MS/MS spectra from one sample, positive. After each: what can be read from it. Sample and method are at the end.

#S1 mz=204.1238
very strong (> 50 %): 85.0295 [C4H5O2+] | strong (20–50 %): 102.0920 [C5H12NO+] | medium (5–20 %): 84.0797 [C5H10N+], 97.0277 [C5H5O2+], 144.1021 [C7H14NO2+ loss of C2H4O2], 204.1274 | weak (≤ 5 %): 72.9399, 85.0631, 86.0336, 129.0788
ID: Ion formula C9H18NO4+; adduct and structure open. Eluted at 20 s.

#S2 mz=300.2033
very strong (> 50 %): 137.0600 [C8H9O2+] | strong (20–50 %): 89.0606 [C4H9O2+], 133.0885 | medium (5–20 %): 105.0335 [C7H5O+], 122.0362, 183.0185, 197.0131
ID: Ion formula C12H30NO7+; adduct and structure open. Class: Organooxygen compounds. Eluted at 127 s.

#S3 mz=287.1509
very strong (> 50 %): 167.0721 [C9H11O3+] | strong (20–50 %): 107.0498 [C7H7O+], 163.0788 | medium (5–20 %): 123.0452 [C7H7O2+], 135.0819 [C9H11O+], 168.0762, 193.0881 [C11H13O3+ loss of C3H10O3], 195.1030 [C11H15O3+ loss of C3H8O3], 215.0230, 233.0718
ID: Ion C14H23O6+, likely [M+H]+ of C14H22O6; structure open. Eluted at 170 s.
Candidates for C14H22O6 [M+H]+, with the chance of each: COc1cc(CCCO)cc(OC)c1OC(CO)CO: 28%; other: 72%

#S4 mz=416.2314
very strong (> 50 %): 216.1244 [C10H18NO4+] | strong (20–50 %): 123.1185 [C9H15+], 159.0671 [C7H11O4+], 202.1095 [C9H16NO4+] | medium (5–20 %): 115.0399 [C5H7O3+], 145.0511 [C6H9O4+], 217.1280, 233.0804, 242.1403 [C12H20NO4+], 416.2313 [C20H34NO8+ (precursor)]
ID: Ion C20H34NO8+, likely [M+H]+ of C20H33NO8; structure open. Eluted at 177 s.
Candidates for C20H33NO8 [M+H]+, with the chance of each: COC(=O)CCC(=O)OCCN1C(C)(C)CC(OC(=O)CCC(=O)O)CC1(C)C (in silico): 17%; other: 83%

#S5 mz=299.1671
very strong (> 50 %): 107.0505 [C7H7O+], 237.0941 [C16H13O2+ loss of C3H10O] | strong (20–50 %): 149.0615 [C9H9O2+], 211.0801 | medium (5–20 %): 133.0657 [C9H9O+], 219.0826 [C16H11O+ loss of C3H12O2], 223.0776, 233.1001 [C17H13O+ loss of C2H10O2], 261.1302, 279.1411
ID: Ion formula C19H23O3+; adduct and structure open. Class: Diarylheptanoids. Eluted at 218 s.

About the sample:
Species: Homo sapiens
MS platform: maXis
Study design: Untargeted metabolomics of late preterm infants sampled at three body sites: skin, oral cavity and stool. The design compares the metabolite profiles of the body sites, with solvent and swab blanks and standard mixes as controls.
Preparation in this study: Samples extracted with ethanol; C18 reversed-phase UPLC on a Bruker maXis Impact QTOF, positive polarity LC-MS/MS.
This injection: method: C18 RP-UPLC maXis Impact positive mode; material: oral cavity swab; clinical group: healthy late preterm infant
